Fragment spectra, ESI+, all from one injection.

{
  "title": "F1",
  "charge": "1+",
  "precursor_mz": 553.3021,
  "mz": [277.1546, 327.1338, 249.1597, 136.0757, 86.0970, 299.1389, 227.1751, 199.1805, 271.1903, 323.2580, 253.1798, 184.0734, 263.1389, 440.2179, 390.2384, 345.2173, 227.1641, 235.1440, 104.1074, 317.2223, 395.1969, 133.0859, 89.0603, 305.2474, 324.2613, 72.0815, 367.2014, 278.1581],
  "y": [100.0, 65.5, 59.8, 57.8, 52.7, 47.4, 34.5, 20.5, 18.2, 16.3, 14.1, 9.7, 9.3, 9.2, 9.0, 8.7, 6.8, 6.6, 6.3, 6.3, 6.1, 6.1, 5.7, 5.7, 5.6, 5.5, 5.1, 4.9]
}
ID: The ion is C30H41N4O6+. Class: Carboxylic acids and derivatives. Retention time: 38.3 min.
Peak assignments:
- 440.2179 C24H30N3O5+
- 395.1969 C23H27N2O4+
- 390.2384 C21H32N3O4+
- 367.2014 C22H27N2O3+
- 345.2173 C20H29N2O3+
- 327.1338 C18H19N2O4+
- 317.2223 C19H29N2O2+
- 299.1389 C17H19N2O3+
- 277.1546 C15H21N2O3+
- 271.1903 C15H27O4+
- 263.1389 C14H19N2O3+
- 253.1798 C15H25O3+
- 249.1597 C14H21N2O2+
- 235.1440 C13H19N2O2+
- 227.1751 C12H23N2O2+
- 227.1641 C13H23O3+
- 199.1805 C11H23N2O+
- 136.0757 C8H10NO+
- 104.1074 C5H14NO+
- 86.0970 C5H12N+
- 72.0815 C4H10N+

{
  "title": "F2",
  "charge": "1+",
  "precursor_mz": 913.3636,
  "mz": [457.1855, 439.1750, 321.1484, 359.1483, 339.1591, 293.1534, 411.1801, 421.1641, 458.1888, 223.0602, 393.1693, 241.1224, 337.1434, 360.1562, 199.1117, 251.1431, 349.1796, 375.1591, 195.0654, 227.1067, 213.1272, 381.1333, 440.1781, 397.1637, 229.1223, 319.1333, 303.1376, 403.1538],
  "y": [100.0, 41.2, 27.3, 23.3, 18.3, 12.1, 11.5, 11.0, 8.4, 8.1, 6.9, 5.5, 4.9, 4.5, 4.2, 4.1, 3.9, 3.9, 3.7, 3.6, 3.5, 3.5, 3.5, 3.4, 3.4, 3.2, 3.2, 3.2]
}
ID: The ion is C50H57O16+. Retention time: 38.2 min.
Peak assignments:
- 457.1855 C25H29O8+
- 439.1750 C25H27O7+
- 411.1801 C24H27O6+
- 393.1693 C24H25O5+
- 339.1591 C21H23O4+
- 337.1434 C21H21O4+
- 321.1484 C21H21O3+
- 293.1534 C20H21O2+
- 251.1431 C18H19O+
- 241.1224 C16H17O2+
- 223.0602 C11H11O5+
- 199.1117 C14H15O+

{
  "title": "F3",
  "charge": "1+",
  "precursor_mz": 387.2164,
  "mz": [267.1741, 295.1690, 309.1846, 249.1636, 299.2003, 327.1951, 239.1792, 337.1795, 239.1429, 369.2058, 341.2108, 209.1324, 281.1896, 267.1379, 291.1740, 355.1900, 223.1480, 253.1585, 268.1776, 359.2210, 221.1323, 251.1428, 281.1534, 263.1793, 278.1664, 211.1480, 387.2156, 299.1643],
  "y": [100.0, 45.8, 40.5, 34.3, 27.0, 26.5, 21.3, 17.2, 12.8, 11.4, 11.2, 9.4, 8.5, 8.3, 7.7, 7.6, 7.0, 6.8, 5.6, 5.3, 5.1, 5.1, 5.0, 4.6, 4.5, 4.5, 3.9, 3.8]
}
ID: The ion is C23H31O5+. Retention time: 37.9 min.
Ranked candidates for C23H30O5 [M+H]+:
- C=C1CC23CC1(C)CCC2C12CCC(C(C)=O)C(C)(C(=O)O1)C2C3C(=O)OC, p=30%
- C=C1CC23CC1CCC2C12CCC(OC(C)=O)C(C)(C(=O)C1)C2C3C(=O)OC, p=5%
- something else, p=65%
Peak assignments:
- 387.2156 C23H31O5+ (precursor)
- 369.2058 C23H29O4+ (loss of H2O)
- 341.2108 C22H29O3+ (loss of CH2O2)
- 299.2003 C20H27O2+ (loss of C3H4O3)
- 295.1690 C20H23O2+ (loss of C3H8O3)
- 281.1534 C19H21O2+
- 267.1741 C19H23O+
- 267.1379 C18H19O2+
- 263.1793 C20H23+
- 253.1585 C18H21O+
- 251.1428 C18H19O+
- 249.1636 C19H21+
- 239.1792 C18H23+
- 239.1429 C17H19O+
- 223.1480 C17H19+
- 221.1323 C17H17+
- 211.1480 C16H19+
- 209.1324 C16H17+

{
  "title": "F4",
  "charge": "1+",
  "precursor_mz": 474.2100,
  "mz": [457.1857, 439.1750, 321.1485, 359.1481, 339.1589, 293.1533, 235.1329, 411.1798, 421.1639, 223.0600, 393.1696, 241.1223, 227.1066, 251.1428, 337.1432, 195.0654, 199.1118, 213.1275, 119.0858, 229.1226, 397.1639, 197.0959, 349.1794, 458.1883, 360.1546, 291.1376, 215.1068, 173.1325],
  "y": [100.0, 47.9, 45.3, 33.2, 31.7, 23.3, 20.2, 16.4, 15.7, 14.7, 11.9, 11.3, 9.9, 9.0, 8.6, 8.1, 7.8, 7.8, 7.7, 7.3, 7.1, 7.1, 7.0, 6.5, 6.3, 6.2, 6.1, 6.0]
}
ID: C25H32NO8+; most likely C25H28O8 as [M+NH4]+. No structure assigned. Retention time: 37.8 min.
Ranked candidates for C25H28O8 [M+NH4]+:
- Dehydroaustinol, C=C1C2(C=CC(=O)OC2(C)C)CCC2(C)C13OC14C(=O)OC(C)(C(=C)C12C(=O)OC4C)C3O, p=18%
- Brasilianoid I, C=C1C2(C)OC(=O)C3(O)C(C)OC(=O)C13C1(C)CCC3(C=CC(=O)OC3(C)C)C(C)=C1C2=O, p=6%
- C=C1C2(C)CC3C4(C)OC(C5OC56C4=CC(=O)OC6(C)C)C3(C)C13C(=O)OC(C)C3(O)C2=O, p=3%
- something else, p=73%
Peak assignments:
- 457.1857 C25H29O8+ (loss of NH3)
- 439.1750 C25H27O7+ (loss of H2O + NH3)
- 393.1696 C24H25O5+ (loss of CH7NO3)
- 339.1589 C21H23O4+
- 337.1432 C21H21O4+
- 321.1485 C21H21O3+
- 293.1533 C20H21O2+
- 251.1428 C18H19O+
- 241.1223 C16H17O2+
- 235.1329 C14H19O3+
- 229.1226 C15H17O2+
- 227.1066 C15H15O2+
- 223.0600 C11H11O5+
- 215.1068 C14H15O2+
- 213.1275 C15H17O+
- 199.1118 C14H15O+
- 197.0959 C14H13O+
- 195.0654 C10H11O4+
- 173.1325 C13H17+
- 119.0858 C9H11+

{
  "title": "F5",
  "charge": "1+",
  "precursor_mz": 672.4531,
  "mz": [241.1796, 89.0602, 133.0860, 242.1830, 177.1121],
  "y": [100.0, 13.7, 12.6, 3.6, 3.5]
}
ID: C32H66NO13+; most likely C32H62O13 as [M+NH4]+. No structure assigned. Retention time: 38.4 min.
Peak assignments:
- 241.1796 C14H25O3+
- 133.0860 C6H13O3+
- 89.0602 C4H9O2+

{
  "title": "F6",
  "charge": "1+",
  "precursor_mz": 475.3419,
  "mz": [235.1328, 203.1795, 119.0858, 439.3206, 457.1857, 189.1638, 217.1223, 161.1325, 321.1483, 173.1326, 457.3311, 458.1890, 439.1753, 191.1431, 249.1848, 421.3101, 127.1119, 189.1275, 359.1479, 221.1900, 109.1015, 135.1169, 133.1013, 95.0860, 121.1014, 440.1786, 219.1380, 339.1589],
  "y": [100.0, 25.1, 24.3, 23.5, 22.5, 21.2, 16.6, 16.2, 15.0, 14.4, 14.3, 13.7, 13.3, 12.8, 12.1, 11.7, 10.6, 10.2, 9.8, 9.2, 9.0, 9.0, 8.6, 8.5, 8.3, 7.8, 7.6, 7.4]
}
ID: The ion is C29H47O5+. Retention time: 38.0 min.
Peak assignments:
- 457.3311 C29H45O4+ (loss of H2O)
- 439.3206 C29H43O3+ (loss of 2 H2O)
- 421.3101 C29H41O2+ (loss of 3 H2O)
- 249.1848 C16H25O2+
- 235.1328 C14H19O3+
- 221.1900 C15H25O+
- 219.1380 C14H19O2+
- 217.1223 C14H17O2+
- 203.1795 C15H23+
- 191.1431 C13H19O+
- 189.1638 C14H21+
- 189.1275 C13H17O+
- 173.1326 C13H17+
- 161.1325 C12H17+
- 135.1169 C10H15+
- 133.1013 C10H13+
- 127.1119 C8H15O+
- 121.1014 C9H13+
- 119.0858 C9H11+
- 109.1015 C8H13+
- 95.0860 C7H11+

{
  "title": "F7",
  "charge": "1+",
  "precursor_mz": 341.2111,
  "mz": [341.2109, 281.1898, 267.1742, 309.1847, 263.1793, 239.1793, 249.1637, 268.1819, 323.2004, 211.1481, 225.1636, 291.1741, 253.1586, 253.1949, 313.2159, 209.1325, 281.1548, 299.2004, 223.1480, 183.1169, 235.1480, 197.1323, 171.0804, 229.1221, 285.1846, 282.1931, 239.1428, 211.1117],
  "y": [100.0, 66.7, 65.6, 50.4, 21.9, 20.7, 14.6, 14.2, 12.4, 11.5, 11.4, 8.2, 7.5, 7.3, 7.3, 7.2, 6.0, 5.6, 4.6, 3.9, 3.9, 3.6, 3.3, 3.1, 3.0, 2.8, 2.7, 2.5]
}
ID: The ion is C22H29O3+. Retention time: 38.6 min.
Peak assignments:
- 341.2109 C22H29O3+ (precursor)
- 323.2004 C22H27O2+ (loss of H2O)
- 313.2159 C21H29O2+ (loss of CO)
- 309.1847 C21H25O2+ (loss of CH4O)
- 299.2004 C20H27O2+ (loss of C2H2O)
- 291.1741 C21H23O+ (loss of CH6O2)
- 285.1846 C19H25O2+ (loss of C3H4O)
- 281.1898 C20H25O+ (loss of C2H4O2)
- 281.1548 C19H21O2+ (loss of C3H8O)
- 268.1819 C19H24O+•
- 267.1742 C19H23O+ (loss of C3H6O2)
- 263.1793 C20H23+ (loss of C2H6O3)
- 253.1949 C19H25+ (loss of C3H4O3)
- 253.1586 C18H21O+ (loss of C4H8O2)
- 249.1637 C19H21+ (loss of C3H8O3)
- 239.1793 C18H23+
- 239.1428 C17H19O+
- 235.1480 C18H19+
- 229.1221 C15H17O2+
- 225.1636 C17H21+
- 223.1480 C17H19+
- 211.1481 C16H19+
- 209.1325 C16H17+
- 197.1323 C15H17+
- 183.1169 C14H15+
- 171.0804 C12H11O+

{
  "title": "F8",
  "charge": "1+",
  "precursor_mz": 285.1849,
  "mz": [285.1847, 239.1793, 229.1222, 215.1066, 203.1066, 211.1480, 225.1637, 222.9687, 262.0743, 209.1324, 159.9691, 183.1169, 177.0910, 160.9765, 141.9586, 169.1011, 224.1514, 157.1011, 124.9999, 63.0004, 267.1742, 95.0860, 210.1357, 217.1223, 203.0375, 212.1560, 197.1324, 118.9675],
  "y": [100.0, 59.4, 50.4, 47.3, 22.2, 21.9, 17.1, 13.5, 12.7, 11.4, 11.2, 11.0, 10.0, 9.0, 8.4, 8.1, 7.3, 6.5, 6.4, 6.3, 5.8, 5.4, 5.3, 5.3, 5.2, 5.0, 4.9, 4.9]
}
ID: The ion is C19H25O2+. Retention time: 38.3 min.
Peak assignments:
- 285.1847 C19H25O2+ (precursor)
- 267.1742 C19H23O+ (loss of H2O)
- 239.1793 C18H23+ (loss of CH2O2)
- 229.1222 C15H17O2+ (loss of C4H8)
- 225.1637 C17H21+ (loss of C2H4O2)
- 217.1223 C14H17O2+ (loss of C5H8)
- 215.1066 C14H15O2+ (loss of C5H10)
- 211.1480 C16H19+ (loss of C3H6O2)
- 209.1324 C16H17+ (loss of C3H8O2)
- 203.1066 C13H15O2+ (loss of C6H10)
- 197.1324 C15H17+ (loss of C4H8O2)
- 183.1169 C14H15+
- 177.0910 C11H13O2+
- 169.1011 C13H13+
- 157.1011 C12H13+
- 95.0860 C7H11+

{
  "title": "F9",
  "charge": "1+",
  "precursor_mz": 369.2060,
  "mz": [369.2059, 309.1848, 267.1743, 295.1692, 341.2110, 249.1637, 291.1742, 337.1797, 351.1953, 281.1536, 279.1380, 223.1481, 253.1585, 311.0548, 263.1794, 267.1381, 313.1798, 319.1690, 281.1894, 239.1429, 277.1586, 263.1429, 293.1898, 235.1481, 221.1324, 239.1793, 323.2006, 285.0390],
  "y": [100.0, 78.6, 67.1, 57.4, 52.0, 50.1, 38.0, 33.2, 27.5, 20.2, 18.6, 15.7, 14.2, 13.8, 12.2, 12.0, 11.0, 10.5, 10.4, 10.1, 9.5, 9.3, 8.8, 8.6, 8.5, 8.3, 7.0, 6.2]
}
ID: The ion is C23H29O4+. Retention time: 38.2 min.
Peak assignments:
- 369.2059 C23H29O4+ (precursor)
- 351.1953 C23H27O3+ (loss of H2O)
- 341.2110 C22H29O3+ (loss of CO)
- 337.1797 C22H25O3+ (loss of CH4O)
- 323.2006 C22H27O2+ (loss of CH2O2)
- 319.1690 C22H23O2+ (loss of CH6O2)
- 313.1798 C20H25O3+ (loss of C3H4O)
- 309.1848 C21H25O2+ (loss of C2H4O2)
- 295.1692 C20H23O2+ (loss of C3H6O2)
- 293.1898 C21H25O+ (loss of C2H4O3)
- 291.1742 C21H23O+ (loss of C2H6O3)
- 281.1536 C19H21O2+ (loss of C4H8O2)
- 279.1380 C19H19O2+ (loss of C4H10O2)
- 277.1586 C20H21O+ (loss of C3H8O3)
- 267.1743 C19H23O+
- 267.1381 C18H19O2+
- 263.1794 C20H23+
- 263.1429 C19H19O+
- 253.1585 C18H21O+
- 249.1637 C19H21+
- 239.1793 C18H23+
- 239.1429 C17H19O+
- 235.1481 C18H19+
- 223.1481 C17H19+
- 221.1324 C17H17+

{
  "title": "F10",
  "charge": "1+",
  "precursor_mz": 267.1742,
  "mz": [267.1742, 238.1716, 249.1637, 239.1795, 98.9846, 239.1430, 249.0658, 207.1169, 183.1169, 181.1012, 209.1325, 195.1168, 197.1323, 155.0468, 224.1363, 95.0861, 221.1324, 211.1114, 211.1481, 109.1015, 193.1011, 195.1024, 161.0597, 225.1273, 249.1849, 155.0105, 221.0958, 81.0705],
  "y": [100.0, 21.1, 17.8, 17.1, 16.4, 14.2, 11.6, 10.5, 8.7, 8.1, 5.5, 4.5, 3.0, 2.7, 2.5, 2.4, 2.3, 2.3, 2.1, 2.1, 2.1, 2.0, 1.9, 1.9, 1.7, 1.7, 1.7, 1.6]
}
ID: The ion is C19H23O+. Retention time: 38.0 min.
Peak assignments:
- 267.1742 C19H23O+ (precursor)
- 249.1637 C19H21+ (loss of H2O)
- 239.1795 C18H23+ (loss of CO)
- 239.1430 C17H19O+ (loss of C2H4)
- 238.1716 C18H22+•
- 225.1273 C16H17O+ (loss of C3H6)
- 221.1324 C17H17+ (loss of C2H6O)
- 211.1481 C16H19+ (loss of C3H4O)
- 211.1114 C15H15O+ (loss of C4H8)
- 209.1325 C16H17+ (loss of C3H6O)
- 207.1169 C16H15+ (loss of C3H8O)
- 197.1323 C15H17+ (loss of C4H6O)
- 195.1168 C15H15+ (loss of C4H8O)
- 193.1011 C15H13+ (loss of C4H10O)
- 183.1169 C14H15+ (loss of C5H8O)
- 181.1012 C14H13+ (loss of C5H10O)
- 109.1015 C8H13+
- 95.0861 C7H11+
- 81.0705 C6H9+

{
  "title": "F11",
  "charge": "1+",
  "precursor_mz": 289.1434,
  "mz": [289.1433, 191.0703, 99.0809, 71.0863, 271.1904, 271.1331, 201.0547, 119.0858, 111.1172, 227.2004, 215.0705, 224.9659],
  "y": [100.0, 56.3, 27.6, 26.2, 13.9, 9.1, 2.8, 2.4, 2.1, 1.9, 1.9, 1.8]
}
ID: The ion is C17H21O4+. Retention time: 38.1 min.
Peak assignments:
- 289.1433 C17H21O4+ (precursor)
- 271.1331 C17H19O3+ (loss of H2O)
- 201.0547 C12H9O3+ (loss of C5H12O)
- 191.0703 C11H11O3+ (loss of C6H10O)
- 119.0858 C9H11+
- 99.0809 C6H11O+
- 71.0863 C5H11+

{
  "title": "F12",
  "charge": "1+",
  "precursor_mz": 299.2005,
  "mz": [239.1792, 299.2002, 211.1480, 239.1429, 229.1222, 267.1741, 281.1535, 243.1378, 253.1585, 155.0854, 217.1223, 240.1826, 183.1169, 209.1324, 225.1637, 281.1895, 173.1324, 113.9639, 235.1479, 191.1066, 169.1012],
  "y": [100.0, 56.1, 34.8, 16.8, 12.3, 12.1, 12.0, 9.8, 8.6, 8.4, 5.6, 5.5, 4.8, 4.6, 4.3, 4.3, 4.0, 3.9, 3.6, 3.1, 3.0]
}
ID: The ion is C20H27O2+. Retention time: 38.6 min.
Peak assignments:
- 299.2002 C20H27O2+ (precursor)
- 267.1741 C19H23O+ (loss of CH4O)
- 253.1585 C18H21O+ (loss of C2H6O)
- 243.1378 C16H19O2+ (loss of C4H8)
- 239.1792 C18H23+ (loss of C2H4O2)
- 239.1429 C17H19O+ (loss of C3H8O)
- 229.1222 C15H17O2+ (loss of C5H10)
- 225.1637 C17H21+ (loss of C3H6O2)
- 217.1223 C14H17O2+ (loss of C6H10)
- 211.1480 C16H19+ (loss of C4H8O2)
- 209.1324 C16H17+ (loss of C4H10O2)
- 183.1169 C14H15+
- 155.0854 C12H11+

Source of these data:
Source: Aspergillus nidulans
Mass spectrometer: Q Exactive
Preparation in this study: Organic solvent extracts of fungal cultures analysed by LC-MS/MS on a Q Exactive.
Sample metadata: genotype: wild type; strain: FGSC A4; extract: organic solvent extract
Data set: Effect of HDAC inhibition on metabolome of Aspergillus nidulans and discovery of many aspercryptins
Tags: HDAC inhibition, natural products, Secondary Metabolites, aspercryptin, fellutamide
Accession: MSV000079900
